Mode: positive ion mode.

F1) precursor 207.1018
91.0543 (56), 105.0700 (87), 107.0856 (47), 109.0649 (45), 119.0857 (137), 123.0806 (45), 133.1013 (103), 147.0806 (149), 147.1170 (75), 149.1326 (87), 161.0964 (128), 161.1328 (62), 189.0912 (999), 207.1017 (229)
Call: Composition C12H15O3+; not identified further. Retention 9.4 min.
Annotated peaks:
- 207.1017 = C12H15O3+ precursor
- 189.0912 = C12H13O2+ (loss of H2O)
- 161.0964 = C11H13O+ (loss of CH2O2)
- 147.0806 = C10H11O+ (loss of C2H4O2)
- 133.1013 = C10H13+ (loss of C2H2O3)
- 123.0806 = C8H11O+ (loss of C4H4O2)
- 119.0857 = C9H11+ (loss of C3H4O3)
- 109.0649 = C7H9O+ (loss of C5H6O2)
- 107.0856 = C8H11+ (loss of C4H4O3)
- 105.0700 = C8H9+ (loss of C4H6O3)
- 91.0543 = C7H7+ (loss of C5H8O3)

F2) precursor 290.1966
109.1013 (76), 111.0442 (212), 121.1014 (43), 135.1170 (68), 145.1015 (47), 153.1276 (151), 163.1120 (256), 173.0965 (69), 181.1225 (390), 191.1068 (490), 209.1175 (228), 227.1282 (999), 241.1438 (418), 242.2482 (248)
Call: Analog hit: 4-Oxododecanedioic acid | O=C(O)CCCCCCCC(=O)CCC(=O)O | [M+NH4]+ | delta +28.0313 | +C2H4. So [M+NH4]+ of C14H24O5. The link is tentative. Retention 9.2 min.
Annotated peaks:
- 227.1282 = C12H19O4+ (loss of C2H9NO)
- 209.1175 = C12H17O3+ (loss of C2H11NO2)
- 191.1068 = C12H15O2+ (loss of C2H13NO3)
- 181.1225 = C11H17O2+ (loss of C3H11NO3)
- 173.0965 = C12H13O+ (loss of C2H15NO4)
- 163.1120 = C11H15O+ (loss of C3H13NO4)
- 153.1276 = C10H17O+ (loss of C4H11NO4)
- 145.1015 = C11H13+ (loss of C3H15NO5)
- 135.1170 = C10H15+ (loss of C4H13NO5)
- 121.1014 = C9H13+ (loss of C5H15NO5)
- 111.0442 = C6H7O2+ (loss of C8H21NO3)
- 109.1013 = C8H13+ (loss of C6H15NO5)

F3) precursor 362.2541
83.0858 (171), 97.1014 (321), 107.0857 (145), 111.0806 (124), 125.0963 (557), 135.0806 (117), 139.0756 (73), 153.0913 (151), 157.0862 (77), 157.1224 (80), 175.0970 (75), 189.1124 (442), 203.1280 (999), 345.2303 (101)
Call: Composition C18H36NO6+; not identified further. Retention 10.0 min.
Annotated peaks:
- 203.1280 = C10H19O4+ (loss of C8H17NO2)
- 189.1124 = C9H17O4+ (loss of C9H19NO2)
- 175.0970 = C8H15O4+ (loss of C10H21NO2)
- 157.1224 = C9H17O2+
- 157.0862 = C8H13O3+
- 153.0913 = C9H13O2+
- 139.0756 = C8H11O2+
- 135.0806 = C9H11O+
- 125.0963 = C8H13O+
- 111.0806 = C7H11O+
- 107.0857 = C8H11+
- 97.1014 = C7H13+
- 83.0858 = C6H11+

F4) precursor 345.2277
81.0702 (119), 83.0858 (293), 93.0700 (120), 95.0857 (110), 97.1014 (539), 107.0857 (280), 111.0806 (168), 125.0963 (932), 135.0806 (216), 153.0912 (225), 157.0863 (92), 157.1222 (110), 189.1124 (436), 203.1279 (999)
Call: C18H33O6+; most likely C18H32O6 as [M+H]+. No structure assigned. Retention 10.0 min.
Annotated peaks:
- 203.1279 = C10H19O4+ (loss of C8H14O2)
- 189.1124 = C9H17O4+ (loss of C9H16O2)
- 157.1222 = C9H17O2+ (loss of C9H16O4)
- 157.0863 = C8H13O3+ (loss of C10H20O3)
- 153.0912 = C9H13O2+ (loss of C9H20O4)
- 135.0806 = C9H11O+
- 125.0963 = C8H13O+
- 111.0806 = C7H11O+
- 107.0857 = C8H11+
- 97.1014 = C7H13+
- 95.0857 = C7H11+
- 93.0700 = C7H9+
- 83.0858 = C6H11+
- 81.0702 = C6H9+

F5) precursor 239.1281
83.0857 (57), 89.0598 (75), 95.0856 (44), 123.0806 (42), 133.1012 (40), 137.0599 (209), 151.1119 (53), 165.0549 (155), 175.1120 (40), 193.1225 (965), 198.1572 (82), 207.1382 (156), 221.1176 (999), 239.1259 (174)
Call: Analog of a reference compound (CC(C(=O)O)=C1CCC2(C)CCC(O)C(C)C2C1=O); mass difference -28.0313, -C2H4. That gives C13H18O4 ([M+H]+). The formula is firmer than the structure. Retention 9.9 min.
Annotated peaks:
- 239.1259 = C13H19O4+ precursor
- 221.1176 = C13H17O3+ (loss of H2O)
- 193.1225 = C12H17O2+ (loss of CH2O2)
- 175.1120 = C12H15O+ (loss of CH2O2 + H2O)
- 133.1012 = C10H13+ (loss of C3H6O4)
- 123.0806 = C8H11O+ (loss of C5H8O3)
- 95.0856 = C7H11+ (loss of C6H8O4)
- 83.0857 = C6H11+ (loss of C7H8O4)

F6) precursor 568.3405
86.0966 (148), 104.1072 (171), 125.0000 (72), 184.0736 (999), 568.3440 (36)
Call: LPC 22:6, C30H50NO7P, [M+H]+; lysophosphatidylcholine by its class-specific fragments. Retention 10.0 min.
Annotated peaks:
- 568.3440 = C30H51NO7P+ precursor
- 184.0736 = C5H15NO4P+
- 125.0000 = C2H6O4P+
- 104.1072 = C5H14NO+
- 86.0966 = C5H12N+

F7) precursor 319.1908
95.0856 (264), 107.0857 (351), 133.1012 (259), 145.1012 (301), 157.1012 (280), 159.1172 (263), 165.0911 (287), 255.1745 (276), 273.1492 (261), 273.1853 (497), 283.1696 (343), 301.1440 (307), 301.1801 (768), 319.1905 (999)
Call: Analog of parthenolide (C=C1C(=O)OC2C1CCC(C)=CCCC1(C)OC21); mass difference +70.0419, +C4H6O. Formula C19H26O4, [M+H]+. The scaffold is a hypothesis. Retention 8.7 min.
Annotated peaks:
- 319.1905 = C19H27O4+ precursor
- 301.1801 = C19H25O3+ (loss of H2O)
- 283.1696 = C19H23O2+ (loss of 2 H2O)
- 273.1853 = C18H25O2+ (loss of CH2O2)
- 273.1492 = C17H21O3+ (loss of C2H6O)
- 255.1745 = C18H23O+ (loss of CH2O2 + H2O)
- 159.1172 = C12H15+ (loss of C7H12O4)
- 157.1012 = C12H13+ (loss of C7H14O4)
- 145.1012 = C11H13+ (loss of C8H14O4)
- 133.1012 = C10H13+ (loss of C9H14O4)
- 107.0857 = C8H11+
- 95.0856 = C7H11+

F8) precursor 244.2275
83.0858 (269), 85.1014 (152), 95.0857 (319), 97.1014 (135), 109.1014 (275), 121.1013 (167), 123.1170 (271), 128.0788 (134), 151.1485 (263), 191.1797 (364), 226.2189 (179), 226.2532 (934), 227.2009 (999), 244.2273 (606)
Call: Composition C14H30NO2+; not identified further. Retention 9.8 min.
Annotated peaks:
- 244.2273 = C14H30NO2+ precursor
- 227.2009 = C14H27O2+ (loss of NH3)
- 191.1797 = C14H23+ (loss of 2 H2O + NH3)
- 151.1485 = C11H19+ (loss of C3H11NO2)
- 123.1170 = C9H15+ (loss of C5H15NO2)
- 121.1013 = C9H13+ (loss of C5H17NO2)
- 109.1014 = C8H13+ (loss of C6H17NO2)
- 97.1014 = C7H13+ (loss of C7H17NO2)
- 95.0857 = C7H11+ (loss of C7H19NO2)
- 85.1014 = C6H13+ (loss of C8H17NO2)
- 83.0858 = C6H11+ (loss of C8H19NO2)

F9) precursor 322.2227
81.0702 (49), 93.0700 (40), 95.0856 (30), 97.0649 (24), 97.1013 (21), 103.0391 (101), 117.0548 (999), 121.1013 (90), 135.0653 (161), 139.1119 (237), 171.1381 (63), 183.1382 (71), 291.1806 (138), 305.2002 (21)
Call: Composition C15H32NO6+; not identified further. Retention 9.6 min.
Annotated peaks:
- 291.1806 = C14H27O6+ (loss of CH5N)
- 171.1381 = C10H19O2+ (loss of C5H13NO4)
- 139.1119 = C9H15O+ (loss of C6H17NO5)
- 135.0653 = C5H11O4+ (loss of C10H21NO2)
- 121.1013 = C9H13+
- 117.0548 = C5H9O3+
- 103.0391 = C4H7O3+
- 93.0700 = C7H9+
- 81.0702 = C6H9+

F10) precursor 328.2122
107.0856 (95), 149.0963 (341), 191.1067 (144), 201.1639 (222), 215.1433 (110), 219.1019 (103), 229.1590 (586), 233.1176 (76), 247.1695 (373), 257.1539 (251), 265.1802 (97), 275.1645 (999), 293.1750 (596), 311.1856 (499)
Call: Composition C17H30NO5+; not identified further. Retention 9.1 min.
Annotated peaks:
- 311.1856 = C17H27O5+ (loss of NH3)
- 293.1750 = C17H25O4+ (loss of H2O + NH3)
- 275.1645 = C17H23O3+ (loss of 2 H2O + NH3)
- 265.1802 = C16H25O3+ (loss of CH5NO2)
- 257.1539 = C17H21O2+ (loss of H9NO3)
- 247.1695 = C16H23O2+ (loss of CH7NO3)
- 233.1176 = C14H17O3+ (loss of C3H13NO2)
- 229.1590 = C16H21O+ (loss of CH9NO4)
- 215.1433 = C15H19O+ (loss of C2H11NO4)
- 201.1639 = C15H21+ (loss of C2H9NO5)
- 149.0963 = C10H13O+ (loss of C7H17NO4)
- 107.0856 = C8H11+

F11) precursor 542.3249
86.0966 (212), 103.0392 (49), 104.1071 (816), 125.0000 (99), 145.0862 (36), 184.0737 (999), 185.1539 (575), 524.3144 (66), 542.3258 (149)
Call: LPC 20:5, C28H48NO7P, [M+H]+; lysophosphatidylcholine by its class-specific fragments. Retention 9.8 min.
Annotated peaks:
- 542.3258 = C28H49NO7P+ precursor
- 524.3144 = C28H47NO6P+ (loss of H2O)
- 185.1539 = C11H21O2+
- 184.0737 = C5H15NO4P+
- 125.0000 = C2H6O4P+
- 104.1071 = C5H14NO+
- 103.0392 = C4H7O3+
- 86.0966 = C5H12N+

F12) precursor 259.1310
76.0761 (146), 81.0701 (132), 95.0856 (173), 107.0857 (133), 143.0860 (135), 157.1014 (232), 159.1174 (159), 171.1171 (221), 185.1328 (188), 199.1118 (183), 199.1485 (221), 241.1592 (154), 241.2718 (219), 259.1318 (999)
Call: Composition C14H20NaO3+; not identified further. This ion alone may not settle the call. Retention 10.0 min.
Annotated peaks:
- 259.1318 = C14H20NaO3+ precursor
- 199.1118 = C14H15O+ (loss of H5NaO2)
- 185.1328 = C14H17+ (loss of H3NaO3)
- 171.1171 = C13H15+ (loss of CH5NaO3)
- 159.1174 = C12H15+ (loss of C2H5NaO3)
- 157.1014 = C12H13+ (loss of C2H7NaO3)
- 143.0860 = C11H11+ (loss of C3H9NaO3)
- 107.0857 = C8H11+ (loss of C6H9NaO3)
- 95.0856 = C7H11+ (loss of C7H9NaO3)
- 81.0701 = C6H9+ (loss of C8H11NaO3)

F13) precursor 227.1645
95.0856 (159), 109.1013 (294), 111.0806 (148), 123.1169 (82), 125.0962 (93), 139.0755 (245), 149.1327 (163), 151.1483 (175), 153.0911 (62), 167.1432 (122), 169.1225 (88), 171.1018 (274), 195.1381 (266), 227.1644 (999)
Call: C13H23O3+; most likely C13H22O3 as [M+H]+. No structure assigned. Retention 9.8 min.
Annotated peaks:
- 227.1644 = C13H23O3+ precursor
- 195.1381 = C12H19O2+ (loss of CH4O)
- 171.1018 = C9H15O3+ (loss of C4H8)
- 169.1225 = C10H17O2+ (loss of C3H6O)
- 167.1432 = C11H19O+ (loss of C2H4O2)
- 153.0911 = C9H13O2+ (loss of C4H10O)
- 151.1483 = C11H19+ (loss of C2H4O3)
- 149.1327 = C11H17+ (loss of C2H6O3)
- 139.0755 = C8H11O2+ (loss of C5H12O)
- 125.0962 = C8H13O+ (loss of C5H10O2)
- 123.1169 = C9H15+ (loss of C4H8O3)
- 111.0806 = C7H11O+ (loss of C6H12O2)
- 109.1013 = C8H13+ (loss of C5H10O3)
- 95.0856 = C7H11+ (loss of C6H12O3)

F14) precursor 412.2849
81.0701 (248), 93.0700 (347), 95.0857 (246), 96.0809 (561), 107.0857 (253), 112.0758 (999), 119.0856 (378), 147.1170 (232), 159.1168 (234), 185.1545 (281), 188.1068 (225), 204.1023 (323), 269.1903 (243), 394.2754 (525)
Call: Composition C26H38NO3+; not identified further. Retention 9.8 min.
Annotated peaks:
- 394.2754 = C26H36NO2+ (loss of H2O)
- 269.1903 = C19H25O+ (loss of C7H13NO2)
- 204.1023 = C12H14NO2+
- 188.1068 = C12H14NO+
- 185.1545 = C11H21O2+
- 159.1168 = C12H15+
- 147.1170 = C11H15+
- 119.0856 = C9H11+
- 112.0758 = C6H10NO+
- 107.0857 = C8H11+
- 96.0809 = C6H10N+
- 95.0857 = C7H11+
- 93.0700 = C7H9+
- 81.0701 = C6H9+

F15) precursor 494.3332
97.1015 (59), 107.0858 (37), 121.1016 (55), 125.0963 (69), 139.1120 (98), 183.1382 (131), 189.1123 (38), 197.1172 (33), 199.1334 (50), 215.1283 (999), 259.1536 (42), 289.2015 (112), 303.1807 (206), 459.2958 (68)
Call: C24H48NO9+; most likely C24H44O9 as [M+NH4]+. No structure assigned. Retention 9.3 min.
Annotated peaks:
- 459.2958 = C24H43O8+ (loss of H2O + NH3)
- 303.1807 = C15H27O6+ (loss of C9H21NO3)
- 289.2015 = C15H29O5+
- 259.1536 = C13H23O5+
- 215.1283 = C11H19O4+
- 199.1334 = C11H19O3+
- 183.1382 = C11H19O2+
- 139.1120 = C9H15O+
- 125.0963 = C8H13O+
- 121.1016 = C9H13+
- 97.1015 = C7H13+

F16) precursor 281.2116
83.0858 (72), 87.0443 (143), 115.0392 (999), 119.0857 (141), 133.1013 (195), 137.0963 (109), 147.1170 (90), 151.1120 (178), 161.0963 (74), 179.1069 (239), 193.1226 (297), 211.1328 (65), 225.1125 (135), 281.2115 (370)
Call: Composition C17H29O3+; not identified further. Retention 9.9 min.
Annotated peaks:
- 281.2115 = C17H29O3+ precursor
- 211.1328 = C12H19O3+ (loss of C5H10)
- 193.1226 = C12H17O2+ (loss of C5H12O)
- 179.1069 = C11H15O2+ (loss of C6H14O)
- 151.1120 = C10H15O+ (loss of C7H14O2)
- 147.1170 = C11H15+ (loss of C6H14O3)
- 137.0963 = C9H13O+ (loss of C8H16O2)
- 133.1013 = C10H13+ (loss of C7H16O3)
- 119.0857 = C9H11+ (loss of C8H18O3)
- 115.0392 = C5H7O3+ (loss of C12H22)
- 87.0443 = C4H7O2+ (loss of C13H22O)
- 83.0858 = C6H11+ (loss of C11H18O3)

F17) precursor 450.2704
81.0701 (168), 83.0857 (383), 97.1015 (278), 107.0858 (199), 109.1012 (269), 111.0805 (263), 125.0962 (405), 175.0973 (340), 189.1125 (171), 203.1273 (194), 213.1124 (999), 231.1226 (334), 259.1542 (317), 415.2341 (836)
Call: C21H40NO9+; most likely C21H36O9 as [M+NH4]+. No structure assigned. Retention 9.0 min.
Annotated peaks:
- 415.2341 = C21H35O8+ (loss of H2O + NH3)
- 259.1542 = C13H23O5+ (loss of C8H17NO4)
- 231.1226 = C11H19O5+
- 213.1124 = C11H17O4+
- 203.1273 = C10H19O4+
- 189.1125 = C9H17O4+
- 175.0973 = C8H15O4+
- 125.0962 = C8H13O+
- 111.0805 = C7H11O+
- 109.1012 = C8H13+
- 107.0858 = C8H11+
- 97.1015 = C7H13+
- 83.0857 = C6H11+
- 81.0701 = C6H9+

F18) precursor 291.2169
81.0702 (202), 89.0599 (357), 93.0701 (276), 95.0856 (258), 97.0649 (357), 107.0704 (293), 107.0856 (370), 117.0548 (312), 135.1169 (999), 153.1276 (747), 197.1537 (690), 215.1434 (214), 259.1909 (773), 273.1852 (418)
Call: C15H31O5+; most likely C15H30O5 as [M+H]+. No structure assigned. Likely class: Fatty Acyls. Retention 8.8 min.
Annotated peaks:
- 259.1909 = C14H27O4+ (loss of CH4O)
- 197.1537 = C12H21O2+ (loss of C3H10O3)
- 153.1276 = C10H17O+ (loss of C5H14O4)
- 135.1169 = C10H15+ (loss of C5H16O5)
- 117.0548 = C5H9O3+ (loss of C10H22O2)
- 107.0856 = C8H11+ (loss of C7H20O5)
- 107.0704 = C4H11O3+ (loss of C11H20O2)
- 97.0649 = C6H9O+ (loss of C9H22O4)
- 95.0856 = C7H11+ (loss of C8H20O5)
- 93.0701 = C7H9+ (loss of C8H22O5)
- 89.0599 = C4H9O2+
- 81.0702 = C6H9+

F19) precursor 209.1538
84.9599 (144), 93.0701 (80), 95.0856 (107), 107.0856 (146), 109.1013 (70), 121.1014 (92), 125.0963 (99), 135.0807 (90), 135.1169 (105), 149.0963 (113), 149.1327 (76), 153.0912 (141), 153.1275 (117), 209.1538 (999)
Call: Composition C13H21O2+; not identified further. Retention 9.4 min.
Annotated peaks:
- 209.1538 = C13H21O2+ precursor
- 153.1275 = C10H17O+ (loss of C3H4O)
- 153.0912 = C9H13O2+ (loss of C4H8)
- 149.1327 = C11H17+ (loss of C2H4O2)
- 149.0963 = C10H13O+ (loss of C3H8O)
- 135.1169 = C10H15+ (loss of C3H6O2)
- 135.0807 = C9H11O+ (loss of C4H10O)
- 125.0963 = C8H13O+ (loss of C5H8O)
- 121.1014 = C9H13+ (loss of C4H8O2)
- 109.1013 = C8H13+ (loss of C5H8O2)
- 107.0856 = C8H11+ (loss of C5H10O2)
- 95.0856 = C7H11+ (loss of C6H10O2)
- 93.0701 = C7H9+ (loss of C6H12O2)

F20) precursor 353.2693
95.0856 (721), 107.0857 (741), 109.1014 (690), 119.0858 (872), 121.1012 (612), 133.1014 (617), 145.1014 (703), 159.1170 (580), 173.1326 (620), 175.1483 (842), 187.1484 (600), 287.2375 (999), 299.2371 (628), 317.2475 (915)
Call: C21H37O4+; most likely C21H36O4 as [M+H]+. No structure assigned. Retention 9.9 min.
Annotated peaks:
- 317.2475 = C21H33O2+ (loss of 2 H2O)
- 299.2371 = C21H31O+ (loss of 3 H2O)
- 287.2375 = C20H31O+ (loss of CH6O3)
- 187.1484 = C14H19+ (loss of C7H18O4)
- 175.1483 = C13H19+ (loss of C8H18O4)
- 173.1326 = C13H17+ (loss of C8H20O4)
- 159.1170 = C12H15+ (loss of C9H22O4)
- 145.1014 = C11H13+
- 133.1014 = C10H13+
- 121.1012 = C9H13+
- 119.0858 = C9H11+
- 109.1014 = C8H13+
- 107.0857 = C8H11+
- 95.0856 = C7H11+

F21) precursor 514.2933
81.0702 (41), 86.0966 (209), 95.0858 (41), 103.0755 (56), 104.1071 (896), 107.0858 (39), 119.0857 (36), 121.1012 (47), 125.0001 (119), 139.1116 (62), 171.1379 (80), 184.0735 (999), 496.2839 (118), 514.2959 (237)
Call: Lipid: LPC 18:5 (C26H44NO7P, [M+H]+). Retention 9.4 min.
Annotated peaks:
- 514.2959 = C26H45NO7P+ precursor
- 496.2839 = C26H43NO6P+ (loss of H2O)
- 184.0735 = C5H15NO4P+
- 171.1379 = C10H19O2+
- 139.1116 = C9H15O+
- 125.0001 = C2H6O4P+
- 121.1012 = C9H13+
- 104.1071 = C5H14NO+
- 103.0755 = C5H11O2+
- 95.0858 = C7H11+
- 86.0966 = C5H12N+
- 81.0702 = C6H9+

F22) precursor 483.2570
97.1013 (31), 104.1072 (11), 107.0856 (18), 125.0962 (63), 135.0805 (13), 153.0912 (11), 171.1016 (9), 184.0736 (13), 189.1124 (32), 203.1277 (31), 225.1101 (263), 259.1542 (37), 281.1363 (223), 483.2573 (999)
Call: C23H40NaO9+; most likely C23H40O9 as [M+Na]+. No structure assigned. Likely class: Glycerolipids. Retention 10.0 min.
Annotated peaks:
- 483.2573 = C23H40NaO9+ precursor
- 281.1363 = C13H22NaO5+
- 259.1542 = C13H23O5+
- 225.1101 = C10H18NaO4+
- 203.1277 = C10H19O4+
- 189.1124 = C9H17O4+
- 153.0912 = C9H13O2+
- 135.0805 = C9H11O+
- 125.0962 = C8H13O+
- 107.0856 = C8H11+
- 97.1013 = C7H13+

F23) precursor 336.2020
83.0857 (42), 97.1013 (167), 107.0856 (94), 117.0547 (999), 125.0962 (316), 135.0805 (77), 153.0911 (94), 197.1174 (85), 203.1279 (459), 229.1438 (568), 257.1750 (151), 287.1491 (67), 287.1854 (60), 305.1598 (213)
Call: C15H30NO7+; most likely C15H26O7 as [M+NH4]+. No structure assigned. Retention 9.1 min.
Annotated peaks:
- 305.1598 = C14H25O7+ (loss of CH5N)
- 287.1491 = C14H23O6+ (loss of CH7NO)
- 257.1750 = C14H25O4+ (loss of CH5NO3)
- 229.1438 = C12H21O4+ (loss of C3H9NO3)
- 203.1279 = C10H19O4+ (loss of C5H11NO3)
- 153.0911 = C9H13O2+ (loss of C6H17NO5)
- 135.0805 = C9H11O+
- 125.0962 = C8H13O+
- 117.0547 = C5H9O3+
- 107.0856 = C8H11+
- 97.1013 = C7H13+
- 83.0857 = C6H11+

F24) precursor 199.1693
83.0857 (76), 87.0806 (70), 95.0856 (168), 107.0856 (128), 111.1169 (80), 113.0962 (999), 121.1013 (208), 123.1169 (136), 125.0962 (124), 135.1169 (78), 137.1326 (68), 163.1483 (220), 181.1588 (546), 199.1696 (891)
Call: Composition C12H23O2+; not identified further. Retention 9.7 min.
Annotated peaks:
- 199.1696 = C12H23O2+ precursor
- 181.1588 = C12H21O+ (loss of H2O)
- 163.1483 = C12H19+ (loss of 2 H2O)
- 137.1326 = C10H17+ (loss of C2H6O2)
- 135.1169 = C10H15+ (loss of C2H8O2)
- 125.0962 = C8H13O+ (loss of C4H10O)
- 123.1169 = C9H15+ (loss of C3H8O2)
- 121.1013 = C9H13+ (loss of C3H10O2)
- 113.0962 = C7H13O+ (loss of C5H10O)
- 111.1169 = C8H15+ (loss of C4H8O2)
- 107.0856 = C8H11+ (loss of C4H12O2)
- 95.0856 = C7H11+ (loss of C5H12O2)
- 87.0806 = C5H11O+ (loss of C7H12O)
- 83.0857 = C6H11+ (loss of C6H12O2)

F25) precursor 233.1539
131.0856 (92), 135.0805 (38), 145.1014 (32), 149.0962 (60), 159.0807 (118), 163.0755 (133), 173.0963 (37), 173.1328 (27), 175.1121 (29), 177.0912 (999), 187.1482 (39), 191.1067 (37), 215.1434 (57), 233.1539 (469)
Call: Composition C15H21O2+; not identified further. Retention 9.4 min.
Annotated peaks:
- 233.1539 = C15H21O2+ precursor
- 215.1434 = C15H19O+ (loss of H2O)
- 177.0912 = C11H13O2+ (loss of C4H8)
- 163.0755 = C10H11O2+ (loss of C5H10)
- 159.0807 = C11H11O+ (loss of C4H10O)
- 149.0962 = C10H13O+ (loss of C5H8O)
- 131.0856 = C10H11+ (loss of C5H10O2)

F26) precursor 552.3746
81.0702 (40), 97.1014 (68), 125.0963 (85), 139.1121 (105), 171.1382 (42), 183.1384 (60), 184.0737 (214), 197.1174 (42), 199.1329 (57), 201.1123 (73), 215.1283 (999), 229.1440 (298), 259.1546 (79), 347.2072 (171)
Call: C27H54NO10+; most likely C27H50O10 as [M+NH4]+. No structure assigned. Retention 10.0 min.
Annotated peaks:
- 347.2072 = C17H31O7+
- 259.1546 = C13H23O5+
- 229.1440 = C12H21O4+
- 215.1283 = C11H19O4+
- 201.1123 = C10H17O4+
- 199.1329 = C11H19O3+
- 197.1174 = C11H17O3+
- 184.0737 = C9H12O4+•
- 183.1384 = C11H19O2+
- 171.1382 = C10H19O2+
- 139.1121 = C9H15O+
- 125.0963 = C8H13O+
- 97.1014 = C7H13+

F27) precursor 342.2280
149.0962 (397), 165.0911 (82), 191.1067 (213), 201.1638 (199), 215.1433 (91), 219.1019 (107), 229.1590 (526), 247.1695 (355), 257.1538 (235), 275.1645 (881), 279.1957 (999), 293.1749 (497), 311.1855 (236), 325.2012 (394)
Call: C18H32NO5+; most likely C18H28O5 as [M+NH4]+. No structure assigned. Retention 10.0 min.
Annotated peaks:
- 325.2012 = C18H29O5+ (loss of NH3)
- 311.1855 = C17H27O5+ (loss of CH5N)
- 293.1749 = C17H25O4+ (loss of CH7NO)
- 279.1957 = C17H27O3+ (loss of CH5NO2)
- 275.1645 = C17H23O3+ (loss of CH9NO2)
- 257.1538 = C17H21O2+ (loss of CH11NO3)
- 247.1695 = C16H23O2+ (loss of C2H9NO3)
- 229.1590 = C16H21O+ (loss of C2H11NO4)
- 215.1433 = C15H19O+ (loss of C3H13NO4)
- 201.1638 = C15H21+ (loss of C3H11NO5)
- 165.0911 = C10H13O2+ (loss of C8H19NO3)
- 149.0962 = C10H13O+ (loss of C8H19NO4)

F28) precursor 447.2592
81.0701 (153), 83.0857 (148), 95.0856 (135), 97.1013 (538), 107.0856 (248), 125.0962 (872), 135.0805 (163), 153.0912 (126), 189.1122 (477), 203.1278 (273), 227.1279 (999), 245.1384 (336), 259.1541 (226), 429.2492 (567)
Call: C22H39O9+; most likely C22H38O9 as [M+H]+. No structure assigned. Retention 9.4 min.
Annotated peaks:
- 429.2492 = C22H37O8+ (loss of H2O)
- 259.1541 = C13H23O5+ (loss of C9H16O4)
- 245.1384 = C12H21O5+
- 227.1279 = C12H19O4+
- 203.1278 = C10H19O4+
- 189.1122 = C9H17O4+
- 153.0912 = C9H13O2+
- 135.0805 = C9H11O+
- 125.0962 = C8H13O+
- 107.0856 = C8H11+
- 97.1013 = C7H13+
- 95.0856 = C7H11+
- 83.0857 = C6H11+
- 81.0701 = C6H9+

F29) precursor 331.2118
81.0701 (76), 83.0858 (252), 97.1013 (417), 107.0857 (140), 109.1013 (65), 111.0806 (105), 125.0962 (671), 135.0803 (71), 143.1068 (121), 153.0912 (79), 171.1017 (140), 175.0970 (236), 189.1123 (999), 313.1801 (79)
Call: C17H31O6+; most likely C17H30O6 as [M+H]+. No structure assigned. Retention 8.9 min.
Annotated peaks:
- 189.1123 = C9H17O4+ (loss of C8H14O2)
- 175.0970 = C8H15O4+ (loss of C9H16O2)
- 171.1017 = C9H15O3+ (loss of C8H16O3)
- 153.0912 = C9H13O2+ (loss of C8H18O4)
- 143.1068 = C8H15O2+ (loss of C9H16O4)
- 135.0803 = C9H11O+ (loss of C8H20O5)
- 125.0962 = C8H13O+
- 111.0806 = C7H11O+
- 109.1013 = C8H13+
- 107.0857 = C8H11+
- 97.1013 = C7H13+
- 83.0858 = C6H11+
- 81.0701 = C6H9+

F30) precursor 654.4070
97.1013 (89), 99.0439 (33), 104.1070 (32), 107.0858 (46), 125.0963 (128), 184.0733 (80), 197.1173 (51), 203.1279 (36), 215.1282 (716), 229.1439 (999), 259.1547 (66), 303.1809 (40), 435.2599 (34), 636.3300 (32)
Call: C31H60NO13+; most likely C31H56O13 as [M+NH4]+. No structure assigned. Likely class: Carboxylic acids and derivatives. Retention 9.8 min.
Annotated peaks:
- 259.1547 = C13H23O5+
- 229.1439 = C12H21O4+
- 215.1282 = C11H19O4+
- 197.1173 = C11H17O3+
- 125.0963 = C8H13O+
- 107.0858 = C8H11+
- 97.1013 = C7H13+
Structure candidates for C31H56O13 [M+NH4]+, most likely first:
- O=C(O)CCCCCCCCC(=O)OCCOCCOCCOCCOCCOCCOC(=O)CCCCCCCC(=O)O (in silico) (22%)
- not listed (78%)

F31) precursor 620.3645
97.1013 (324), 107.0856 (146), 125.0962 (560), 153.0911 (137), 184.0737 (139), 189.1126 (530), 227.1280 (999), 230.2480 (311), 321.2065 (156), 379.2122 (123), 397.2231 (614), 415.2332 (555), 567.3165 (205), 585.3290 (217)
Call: Composition C30H54NO12+; not identified further. Retention 9.7 min.
Annotated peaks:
- 585.3290 = C30H49O11+ (loss of H2O + NH3)
- 567.3165 = C30H47O10+ (loss of 2 H2O + NH3)
- 415.2332 = C21H35O8+
- 397.2231 = C21H33O7+
- 321.2065 = C19H29O4+
- 230.2480 = C14H32NO+
- 227.1280 = C12H19O4+
- 189.1126 = C9H17O4+
- 184.0737 = C9H12O4+•
- 153.0911 = C9H13O2+
- 125.0962 = C8H13O+
- 107.0856 = C8H11+
- 97.1013 = C7H13+

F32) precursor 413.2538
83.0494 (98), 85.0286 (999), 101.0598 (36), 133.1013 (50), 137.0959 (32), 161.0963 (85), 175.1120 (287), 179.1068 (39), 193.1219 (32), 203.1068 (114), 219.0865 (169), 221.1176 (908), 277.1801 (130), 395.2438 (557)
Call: Best ion formula, uncertain: C22H37O7+. Retention 8.7 min.
Annotated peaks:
- 395.2438 = C22H35O6+ (loss of H2O)
- 277.1801 = C17H25O3+ (loss of C5H12O4)
- 221.1176 = C13H17O3+ (loss of C9H20O4)
- 219.0865 = C9H15O6+ (loss of C13H22O)
- 203.1068 = C13H15O2+
- 175.1120 = C12H15O+
- 161.0963 = C11H13O+
- 133.1013 = C10H13+
- 85.0286 = C4H5O2+
- 83.0494 = C5H7O+

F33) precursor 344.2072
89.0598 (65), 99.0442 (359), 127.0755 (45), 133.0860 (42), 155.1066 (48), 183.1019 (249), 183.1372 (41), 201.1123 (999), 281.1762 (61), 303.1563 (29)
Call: Composition C17H30NO6+; not identified further. Retention 9.4 min.
Annotated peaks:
- 201.1123 = C10H17O4+ (loss of C7H13NO2)
- 183.1372 = C11H19O2+ (loss of C6H11NO4)
- 183.1019 = C10H15O3+ (loss of C7H15NO3)
- 155.1066 = C9H15O2+ (loss of C8H15NO4)
- 133.0860 = C6H13O3+
- 127.0755 = C7H11O2+
- 99.0442 = C5H7O2+
- 89.0598 = C4H9O2+

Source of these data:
Source given for the study: environmental samples
Mass spectrometer: Q Exactive
Material: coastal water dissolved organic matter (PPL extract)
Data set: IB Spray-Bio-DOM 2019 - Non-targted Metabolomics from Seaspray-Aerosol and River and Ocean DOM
